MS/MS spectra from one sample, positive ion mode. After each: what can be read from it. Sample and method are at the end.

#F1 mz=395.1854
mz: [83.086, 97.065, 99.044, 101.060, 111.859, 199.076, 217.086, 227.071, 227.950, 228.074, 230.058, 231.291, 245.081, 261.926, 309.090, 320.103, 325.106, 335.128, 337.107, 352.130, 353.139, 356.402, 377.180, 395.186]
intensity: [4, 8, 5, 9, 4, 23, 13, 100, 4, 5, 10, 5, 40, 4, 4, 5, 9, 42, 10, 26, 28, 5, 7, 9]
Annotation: Ion formula probably C24H27O5+. (p = 0.63). Retention time: 5.4 min.
Assigned peaks: 83.086 C6H11+; 97.065 C6H9O+; 99.044 C5H7O2+; 101.060 C5H9O2+; 199.076 C13H11O2+; 217.086 C13H13O3+; 227.071 C14H11O3+; 230.058 C13H10O4+•; 245.081 C14H13O4+; 335.128 C21H19O4+ loss of C3H8O; 337.107 C20H17O5+ loss of C4H10; 352.130 C21H20O5+•; 353.139 C21H21O5+ loss of C3H6; 395.186 C24H27O5+ (precursor)

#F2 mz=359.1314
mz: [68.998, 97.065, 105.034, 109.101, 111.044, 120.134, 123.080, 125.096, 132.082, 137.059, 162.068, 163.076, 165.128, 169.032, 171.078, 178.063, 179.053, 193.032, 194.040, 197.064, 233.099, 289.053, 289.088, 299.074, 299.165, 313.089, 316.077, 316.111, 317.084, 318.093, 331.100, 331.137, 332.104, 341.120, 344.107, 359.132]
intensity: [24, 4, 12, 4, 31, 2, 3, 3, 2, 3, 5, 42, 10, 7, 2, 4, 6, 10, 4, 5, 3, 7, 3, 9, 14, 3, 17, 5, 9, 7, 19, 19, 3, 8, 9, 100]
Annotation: Ion formula probably C20H23O4S+. (p = 0.64). Retention time: 5.9 min.
Assigned peaks: 68.998 C3HO2+; 97.065 C6H9O+; 105.034 C7H5O+; 109.101 C8H13+; 111.044 C6H7O2+; 125.096 C8H13O+; 137.059 C8H9O2+; 162.068 C10H10O2+•; 163.076 C10H11O2+; 165.128 C11H17O+; 169.032 C8H9O2S+; 178.063 C10H10O3+•; 179.053 C10H11OS+; 193.032 C10H9O2S+; 197.064 C10H13O2S+; 289.053 C15H13O4S+ loss of C5H10; 299.074 C17H15O3S+ loss of C3H8O; 299.165 C19H23O3+ loss of COS; 313.089 C18H17O3S+ loss of C2H6O; 316.077 C17H16O4S+•; 317.084 C17H17O4S+ loss of C3H6; 318.093 C17H18O4S+•; 331.100 C18H19O4S+ loss of C2H4; 331.137 C19H23O3S+ loss of CO; 341.120 C20H21O3S+ loss of H2O; 359.132 C20H23O4S+ (precursor)

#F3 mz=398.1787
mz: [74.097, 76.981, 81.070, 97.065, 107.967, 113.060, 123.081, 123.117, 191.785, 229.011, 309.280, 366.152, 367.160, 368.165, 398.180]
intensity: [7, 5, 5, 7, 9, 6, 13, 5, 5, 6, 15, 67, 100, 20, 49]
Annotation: Formula only (level 4): C23H27NO3S, [M+H]+. Retention time: 6.1 min.
Assigned peaks: 74.097 C4H12N+; 81.070 C6H9+; 97.065 C6H9O+; 113.060 C6H9O2+; 123.117 C9H15+; 366.152 C22H24NO2S+ loss of CH4O; 367.160 C22H25NO2S+•; 398.180 C23H28NO3S+ (precursor)

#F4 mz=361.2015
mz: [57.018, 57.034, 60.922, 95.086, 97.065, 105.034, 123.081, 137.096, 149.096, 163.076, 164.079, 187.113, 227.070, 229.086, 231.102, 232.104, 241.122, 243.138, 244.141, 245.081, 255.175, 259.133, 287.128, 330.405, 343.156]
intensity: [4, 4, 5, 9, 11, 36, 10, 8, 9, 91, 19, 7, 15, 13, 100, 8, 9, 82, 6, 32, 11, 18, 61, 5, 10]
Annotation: C21H29O5+; most likely C21H28O5 as [M+H]+. No structure assigned. (p = 0.94). Retention time: 6.5 min.
Assigned peaks: 57.034 C3H5O+; 95.086 C7H11+; 97.065 C6H9O+; 105.034 C7H5O+; 137.096 C9H13O+; 149.096 C10H13O+; 163.076 C10H11O2+; 187.113 C13H15O+; 229.086 C14H13O3+; 231.102 C14H15O3+; 241.122 C16H17O2+; 243.138 C16H19O2+; 245.081 C14H13O4+; 255.175 C18H23O+; 259.133 C16H19O3+; 287.128 C17H19O4+ loss of C4H10O

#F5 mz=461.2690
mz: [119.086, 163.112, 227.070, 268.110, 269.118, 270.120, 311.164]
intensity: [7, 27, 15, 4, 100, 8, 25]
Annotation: Ion formula probably C30H37O4+. (p = 0.85). Retention time: 6.6 min.
Assigned peaks: 119.086 C9H11+; 163.112 C11H15O+; 227.070 C14H11O3+; 269.118 C17H17O3+; 311.164 C20H23O3+

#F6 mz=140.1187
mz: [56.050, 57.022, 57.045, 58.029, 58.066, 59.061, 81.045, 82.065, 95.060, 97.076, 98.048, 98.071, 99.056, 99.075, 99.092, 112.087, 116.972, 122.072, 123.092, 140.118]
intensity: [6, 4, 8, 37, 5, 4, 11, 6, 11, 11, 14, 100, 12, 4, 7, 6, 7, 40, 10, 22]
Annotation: The ion is C7H14N3+. (p = 1.00). Retention time: 9.7 min.
Assigned peaks: 56.050 C3H6N+ loss of C4H8N2; 57.045 C2H5N2+ loss of C5H9N; 58.066 C3H8N+ loss of C4H6N2; 59.061 C2H7N2+ loss of C5H7N; 81.045 C4H5N2+ loss of C3H9N; 82.065 C5H8N+ loss of C2H6N2; 95.060 C5H7N2+ loss of C2H7N; 97.076 C5H9N2+ loss of C2H5N; 98.071 C4H8N3+ loss of C3H6; 99.092 C5H11N2+ loss of C2H3N; 112.087 C5H10N3+ loss of C2H4; 140.118 C7H14N3+ (precursor)

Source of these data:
Species: Homo sapiens
MS platform: Q Exactive
Study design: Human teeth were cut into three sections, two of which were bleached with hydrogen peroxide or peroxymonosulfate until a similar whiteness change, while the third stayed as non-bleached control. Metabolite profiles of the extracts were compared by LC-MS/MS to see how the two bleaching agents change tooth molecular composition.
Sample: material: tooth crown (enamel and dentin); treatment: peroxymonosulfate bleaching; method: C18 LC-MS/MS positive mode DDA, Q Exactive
Study: phase 3 300 human teeth samples
Tags: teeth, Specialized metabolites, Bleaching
